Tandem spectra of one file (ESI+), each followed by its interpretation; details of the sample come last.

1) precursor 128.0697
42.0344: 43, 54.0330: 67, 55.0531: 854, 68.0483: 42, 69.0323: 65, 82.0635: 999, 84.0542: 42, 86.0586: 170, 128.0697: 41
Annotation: Level 3: related to the [M+H]+ ion of Proline, O=C(O)C1CCCN1, with +C (+12.0000 Da). 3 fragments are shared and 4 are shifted. That gives C6H9NO2 ([M+H]+). The link is tentative. It comes off at 309 s.
Assigned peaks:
- m/z 42.0344 C2H4N+ (loss of C4H6O2)
- m/z 54.0330 C3H4N+ (loss of C3H6O2)
- m/z 55.0531 C4H7+ (loss of C2H3NO2)
- m/z 68.0483 C4H6N+ (loss of C2H4O2)
- m/z 82.0635 C5H8N+ (loss of CH2O2)
- m/z 128.0697 precursor

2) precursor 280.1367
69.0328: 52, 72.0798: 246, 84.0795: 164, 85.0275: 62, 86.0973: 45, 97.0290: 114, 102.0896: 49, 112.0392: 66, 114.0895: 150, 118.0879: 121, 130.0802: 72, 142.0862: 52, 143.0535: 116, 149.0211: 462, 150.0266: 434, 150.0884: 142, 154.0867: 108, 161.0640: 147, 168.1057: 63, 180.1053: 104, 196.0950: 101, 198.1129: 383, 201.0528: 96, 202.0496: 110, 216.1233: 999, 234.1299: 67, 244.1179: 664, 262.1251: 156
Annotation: C11H22NO7+; most likely C11H21NO7 as [M+H]+. No structure assigned. Class: Carboxylic acids and derivatives. It comes off at 343 s.
Assigned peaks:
- m/z 69.0328 C4H5O+
- m/z 72.0798 C4H10N+
- m/z 84.0795 C5H10N+
- m/z 85.0275 C4H5O2+
- m/z 86.0973 C5H12N+
- m/z 97.0290 C5H5O2+
- m/z 102.0896 C5H12NO+
- m/z 112.0392 C5H6NO2+
- m/z 114.0895 C6H12NO+
- m/z 142.0862 C7H12NO2+
- m/z 149.0211 C8H5O3+
- m/z 154.0867 C8H12NO2+
- m/z 196.0950 C10H14NO3+ (loss of CH8O4)
- m/z 198.1129 C10H16NO3+ (loss of CH6O4)
- m/z 216.1233 C10H18NO4+ (loss of CH2O2 + H2O)
- m/z 234.1299 C10H20NO5+ (loss of CH2O2)
- m/z 244.1179 C11H18NO5+ (loss of 2 H2O)
- m/z 262.1251 C11H20NO6+ (loss of H2O)

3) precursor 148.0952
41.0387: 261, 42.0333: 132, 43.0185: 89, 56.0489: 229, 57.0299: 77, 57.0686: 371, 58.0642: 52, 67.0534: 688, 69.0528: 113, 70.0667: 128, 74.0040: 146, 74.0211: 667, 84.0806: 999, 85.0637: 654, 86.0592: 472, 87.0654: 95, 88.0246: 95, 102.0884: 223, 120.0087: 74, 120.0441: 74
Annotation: Ion formula C6H14NO3+; adduct and structure open. Class: Carboxylic acids and derivatives. It comes off at 308 s.
Assigned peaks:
- m/z 41.0387 C3H5+
- m/z 42.0333 C2H4N+
- m/z 43.0185 C2H3O+
- m/z 56.0489 C3H6N+ (loss of C3H8O3)
- m/z 57.0686 C4H9+ (loss of C2H5NO3)
- m/z 58.0642 C3H8N+ (loss of C3H6O3)
- m/z 67.0534 C5H7+ (loss of CH7NO3)
- m/z 84.0806 C5H10N+ (loss of CH2O2 + H2O)
- m/z 85.0637 C5H9O+ (loss of CH5NO2)
- m/z 86.0592 C4H8NO+ (loss of C2H6O2)

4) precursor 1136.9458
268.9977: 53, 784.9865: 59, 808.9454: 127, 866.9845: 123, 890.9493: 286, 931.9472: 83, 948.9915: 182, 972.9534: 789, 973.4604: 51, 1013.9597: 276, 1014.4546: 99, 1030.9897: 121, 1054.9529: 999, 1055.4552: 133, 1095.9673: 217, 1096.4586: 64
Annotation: No annotation. It comes off at 336 s.

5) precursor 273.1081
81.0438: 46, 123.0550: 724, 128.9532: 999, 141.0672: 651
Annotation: No annotation. It comes off at 326 s.

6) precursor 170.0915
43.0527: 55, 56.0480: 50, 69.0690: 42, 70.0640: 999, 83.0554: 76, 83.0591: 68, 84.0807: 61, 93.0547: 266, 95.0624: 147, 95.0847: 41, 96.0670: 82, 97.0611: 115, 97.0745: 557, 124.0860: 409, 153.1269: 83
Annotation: C7H12N3O2+; most likely C7H11N3O2 as [M+H]+. No structure assigned. Class: Carboxylic acids and derivatives. It comes off at 311 s.
Ranked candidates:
- 1-Methyl-L-histidine, Cn1cnc(CC(N)C(=O)O)c1 as [M+H]+ 44%
- 3-methylhistidine, C[n+]1c[nH]cc1CC(N)C(=O)O as [M+H]+ 8%
- N-Methylhistidine, CNC(Cc1cnc[nH]1)C(=O)O as [M+H]+ 3%
- not listed 45%
Assigned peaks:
- m/z 43.0527 C3H7+
- m/z 56.0480 C3H6N+
- m/z 69.0690 C5H9+
- m/z 70.0640 C4H8N+
- m/z 83.0591 C4H7N2+ (loss of C3H5NO2)
- m/z 84.0807 C5H10N+ (loss of C2H2N2O2)
- m/z 97.0745 C5H9N2+ (loss of C2H3NO2)
- m/z 124.0860 C6H10N3+ (loss of CH2O2)

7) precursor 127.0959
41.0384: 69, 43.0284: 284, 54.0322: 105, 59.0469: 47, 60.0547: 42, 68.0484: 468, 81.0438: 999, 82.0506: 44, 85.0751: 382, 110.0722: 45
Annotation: Ion formula C5H11N4+; adduct and structure open. Class: Organonitrogen compounds. It comes off at 310 s.
Assigned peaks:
- m/z 41.0384 C3H5+ (loss of C2H6N4)
- m/z 54.0322 C3H4N+ (loss of C2H7N3)
- m/z 68.0484 C4H6N+ (loss of CH5N3)
- m/z 81.0438 C4H5N2+ (loss of CH6N2)
- m/z 85.0751 C4H9N2+ (loss of CH2N2)
- m/z 110.0722 C5H8N3+ (loss of NH3)

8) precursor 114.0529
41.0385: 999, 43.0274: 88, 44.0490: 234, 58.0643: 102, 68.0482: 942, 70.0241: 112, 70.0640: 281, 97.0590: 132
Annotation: Ion formula C5H8NO2+; adduct and structure open. May be an in-source fragment. It comes off at 303 s.
Assigned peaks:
- m/z 41.0385 C3H5+ (loss of C2H3NO2)
- m/z 44.0490 C2H6N+ (loss of C3H2O2)
- m/z 58.0643 C3H8N+ (loss of C2O2)
- m/z 68.0482 C4H6N+ (loss of CH2O2)
- m/z 70.0640 C4H8N+ (loss of CO2)

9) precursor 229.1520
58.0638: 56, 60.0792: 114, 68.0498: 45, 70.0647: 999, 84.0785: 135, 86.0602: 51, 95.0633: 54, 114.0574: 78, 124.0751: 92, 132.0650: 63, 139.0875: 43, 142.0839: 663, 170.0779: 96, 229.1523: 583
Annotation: Ion formula C11H21N2O3+; adduct and structure open. Class: Carboxylic acids and derivatives. It comes off at 343 s.
Ranked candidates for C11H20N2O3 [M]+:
- Tmap, CC(C(=O)N1CCCC1C(=O)[O-])[N+](C)(C)C 30%
- not listed 70%
Assigned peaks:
- m/z 58.0638 C3H8N+
- m/z 60.0792 C3H10N+
- m/z 68.0498 C4H6N+
- m/z 70.0647 C4H8N+
- m/z 84.0785 C5H10N+
- m/z 86.0602 C4H8NO+
- m/z 124.0751 C7H10NO+
- m/z 132.0650 C5H10NO3+ (loss of C6H11N)
- m/z 139.0875 C7H11N2O+ (loss of C4H10O2)
- m/z 142.0839 C7H12NO2+ (loss of C4H9NO)
- m/z 229.1523 precursor

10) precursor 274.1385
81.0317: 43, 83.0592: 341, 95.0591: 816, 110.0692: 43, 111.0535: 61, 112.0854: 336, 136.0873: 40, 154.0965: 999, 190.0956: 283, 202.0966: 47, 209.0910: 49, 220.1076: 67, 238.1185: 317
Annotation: C11H20N3O5+; most likely C11H19N3O5 as [M+H]+. No structure assigned. It comes off at 301 s.
Assigned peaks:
- m/z 83.0592 C4H7N2+
- m/z 95.0591 C5H7N2+
- m/z 110.0692 C5H8N3+
- m/z 111.0535 C5H7N2O+
- m/z 112.0854 C5H10N3+
- m/z 154.0965 C7H12N3O+
- m/z 190.0956 C10H12N3O+ (loss of CH8O4)
- m/z 202.0966 C11H12N3O+ (loss of H8O4)
- m/z 209.0910 C10H13N2O3+ (loss of CH7NO2)
- m/z 220.1076 C11H14N3O2+ (loss of 3 H2O)
- m/z 238.1185 C11H16N3O3+ (loss of 2 H2O)

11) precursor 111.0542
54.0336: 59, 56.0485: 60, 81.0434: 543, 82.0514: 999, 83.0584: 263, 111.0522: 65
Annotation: C5H7N2O+; most likely C5H6N2O as [M+H]+. No structure assigned. Class: Azoles. It comes off at 309 s.
Ranked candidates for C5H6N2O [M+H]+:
- Imidazole-4-acetaldehyde, O=CCc1c[nH]cn1 49%
- not listed 51%
Assigned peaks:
- m/z 54.0336 C3H4N+ (loss of C2H3NO)
- m/z 56.0485 C3H6N+ (loss of C2HNO)
- m/z 81.0434 C4H5N2+ (loss of CH2O)
- m/z 83.0584 C4H7N2+ (loss of CO)

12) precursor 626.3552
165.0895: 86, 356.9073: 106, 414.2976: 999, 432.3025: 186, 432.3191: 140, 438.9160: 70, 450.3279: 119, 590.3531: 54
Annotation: No annotation. It comes off at 325 s.

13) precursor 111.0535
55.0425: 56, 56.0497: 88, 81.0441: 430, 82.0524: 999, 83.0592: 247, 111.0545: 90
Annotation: C5H7N2O+; most likely C5H6N2O as [M+H]+. No structure assigned. Class: Azoles. It comes off at 342 s.
Ranked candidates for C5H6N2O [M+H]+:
- Imidazole-4-acetaldehyde, O=CCc1c[nH]cn1 49%
- not listed 51%
Assigned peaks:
- m/z 56.0497 C3H6N+ (loss of C2HNO)
- m/z 81.0441 C4H5N2+ (loss of CH2O)
- m/z 83.0592 C4H7N2+ (loss of CO)
- m/z 111.0545 precursor

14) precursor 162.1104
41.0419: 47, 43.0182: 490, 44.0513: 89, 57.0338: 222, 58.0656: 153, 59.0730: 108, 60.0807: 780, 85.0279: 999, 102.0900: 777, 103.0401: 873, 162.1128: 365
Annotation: Ion formula C7H16NO3+; adduct and structure open. Class: Organonitrogen compounds. It comes off at 335 s.
Assigned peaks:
- m/z 43.0182 C2H3O+
- m/z 57.0338 C3H5O+
- m/z 58.0656 C3H8N+
- m/z 60.0807 C3H10N+
- m/z 85.0279 C4H5O2+ (loss of C3H11NO)
- m/z 102.0900 C5H12NO+ (loss of C2H4O2)
- m/z 103.0401 C4H7O3+ (loss of C3H9N)
- m/z 162.1128 precursor

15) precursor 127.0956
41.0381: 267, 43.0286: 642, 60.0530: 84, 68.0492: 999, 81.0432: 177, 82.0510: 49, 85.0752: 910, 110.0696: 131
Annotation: C5H11N4+; most likely C5H10N4 as [M+H]+. No structure assigned. Class: Organonitrogen compounds. It comes off at 301 s.
Ranked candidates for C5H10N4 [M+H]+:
- 2-(3-cyanopropyl)guanidine, N#CCCCN=C(N)N 31%
- CC1CC=NN1C(=N)N (in silico) 3%
- not listed 66%
Assigned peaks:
- m/z 41.0381 C3H5+ (loss of C2H6N4)
- m/z 68.0492 C4H6N+ (loss of CH5N3)
- m/z 81.0432 C4H5N2+ (loss of CH6N2)
- m/z 85.0752 C4H9N2+ (loss of CH2N2)
- m/z 110.0696 C5H8N3+ (loss of NH3)

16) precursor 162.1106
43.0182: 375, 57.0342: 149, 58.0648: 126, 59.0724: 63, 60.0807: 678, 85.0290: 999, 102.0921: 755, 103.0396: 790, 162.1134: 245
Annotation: Ion formula C7H16NO3+; adduct and structure open. Class: Organonitrogen compounds. It comes off at 340 s.
Assigned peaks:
- m/z 43.0182 C2H3O+
- m/z 57.0342 C3H5O+
- m/z 58.0648 C3H8N+
- m/z 60.0807 C3H10N+
- m/z 85.0290 C4H5O2+ (loss of C3H11NO)
- m/z 102.0921 C5H12NO+ (loss of C2H4O2)
- m/z 103.0396 C4H7O3+ (loss of C3H9N)

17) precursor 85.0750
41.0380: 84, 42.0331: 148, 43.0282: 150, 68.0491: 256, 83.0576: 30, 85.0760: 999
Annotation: Ion formula C4H9N2+; adduct and structure open. May be an in-source fragment. It comes off at 305 s.
Assigned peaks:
- m/z 41.0380 C3H5+ (loss of CH4N2)
- m/z 42.0331 C2H4N+ (loss of C2H5N)
- m/z 68.0491 C4H6N+ (loss of NH3)
- m/z 85.0760 precursor

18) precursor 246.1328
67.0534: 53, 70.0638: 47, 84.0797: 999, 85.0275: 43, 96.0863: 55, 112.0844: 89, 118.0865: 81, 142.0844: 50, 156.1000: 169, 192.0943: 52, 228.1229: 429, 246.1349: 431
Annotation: Ion formula C11H20NO5+; adduct and structure open. It comes off at 307 s.
Assigned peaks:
- m/z 67.0534 C5H7+
- m/z 70.0638 C4H8N+
- m/z 84.0797 C5H10N+
- m/z 85.0275 C4H5O2+
- m/z 118.0865 C5H12NO2+
- m/z 142.0844 C7H12NO2+
- m/z 156.1000 C8H14NO2+ (loss of C3H6O3)
- m/z 228.1229 C11H18NO4+ (loss of H2O)
- m/z 246.1349 precursor

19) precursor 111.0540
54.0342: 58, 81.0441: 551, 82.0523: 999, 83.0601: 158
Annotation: C5H7N2O+; most likely C5H6N2O as [M+H]+. No structure assigned. Class: Azoles. It comes off at 306 s.
Ranked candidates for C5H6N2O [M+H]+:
- Imidazole-4-acetaldehyde, O=CCc1c[nH]cn1 49%
- not listed 51%
Assigned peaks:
- m/z 54.0342 C3H4N+ (loss of C2H3NO)
- m/z 81.0441 C4H5N2+ (loss of CH2O)
- m/z 83.0601 C4H7N2+ (loss of CO)

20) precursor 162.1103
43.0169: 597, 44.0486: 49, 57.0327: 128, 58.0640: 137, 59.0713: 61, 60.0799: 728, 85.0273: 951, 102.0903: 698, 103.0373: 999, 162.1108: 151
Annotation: Ion formula C7H16NO3+; adduct and structure open. Class: Organonitrogen compounds. It comes off at 336 s.
Assigned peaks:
- m/z 43.0169 C2H3O+
- m/z 44.0486 C2H6N+
- m/z 57.0327 C3H5O+
- m/z 58.0640 C3H8N+
- m/z 60.0799 C3H10N+
- m/z 85.0273 C4H5O2+ (loss of C3H11NO)
- m/z 102.0903 C5H12NO+ (loss of C2H4O2)
- m/z 103.0373 C4H7O3+ (loss of C3H9N)
- m/z 162.1108 precursor

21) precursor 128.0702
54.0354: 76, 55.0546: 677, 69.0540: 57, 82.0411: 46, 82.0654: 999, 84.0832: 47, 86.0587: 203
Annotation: Ion formula C6H10NO2+; adduct and structure open. It comes off at 307 s.
Ranked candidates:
- O=C(O)C1=NCCCC1 as [M+H]+ 31%
- Isoguvacine, O=C(O)C1=CCNCC1 as [M+H]+ 7%
- O=C(O)C1CCC(O)CN1 as [M+H-H2O]+ 4%
- 4-Methylene-proline, C=C1CNC(C(=O)O)C1 as [M+H]+ 4%
- not listed 54%
Assigned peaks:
- m/z 54.0354 C3H4N+ (loss of C3H6O2)
- m/z 55.0546 C4H7+ (loss of C2H3NO2)
- m/z 82.0654 C5H8N+ (loss of CH2O2)
- m/z 86.0587 C4H8NO+ (loss of C2H2O)

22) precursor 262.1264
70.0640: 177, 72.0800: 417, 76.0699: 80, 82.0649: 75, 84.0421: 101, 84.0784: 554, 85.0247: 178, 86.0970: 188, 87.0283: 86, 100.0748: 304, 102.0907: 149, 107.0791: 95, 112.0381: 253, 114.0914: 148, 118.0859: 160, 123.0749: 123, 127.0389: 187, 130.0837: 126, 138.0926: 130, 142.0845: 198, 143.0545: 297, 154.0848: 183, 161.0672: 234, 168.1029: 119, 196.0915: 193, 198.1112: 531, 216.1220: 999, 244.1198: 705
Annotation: Ion formula C11H20NO6+; adduct and structure open. Class: Carboxylic acids and derivatives. It comes off at 318 s.
Assigned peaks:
- m/z 70.0640 C4H8N+
- m/z 72.0800 C4H10N+
- m/z 82.0649 C5H8N+
- m/z 84.0421 C4H6NO+
- m/z 84.0784 C5H10N+
- m/z 86.0970 C5H12N+
- m/z 100.0748 C5H10NO+
- m/z 102.0907 C5H12NO+
- m/z 112.0381 C5H6NO2+
- m/z 114.0914 C6H12NO+
- m/z 118.0859 C5H12NO2+
- m/z 127.0389 C6H7O3+
- m/z 130.0837 C6H12NO2+
- m/z 142.0845 C7H12NO2+
- m/z 154.0848 C8H12NO2+
- m/z 198.1112 C10H16NO3+ (loss of CH2O2 + H2O)
- m/z 216.1220 C10H18NO4+ (loss of CH2O2)

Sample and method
Preparation in this study: UPLC-QTOF-MS of vinegar, positive mode.
Study design: Metabolites in vinegar were profiled by UPLC-QTOF-MS.
Sample: method: positive mode UPLC-QTOF; run type: pooled QC
Title: Analysis of metabolites in vinegar using UPLC-Qtof-MS
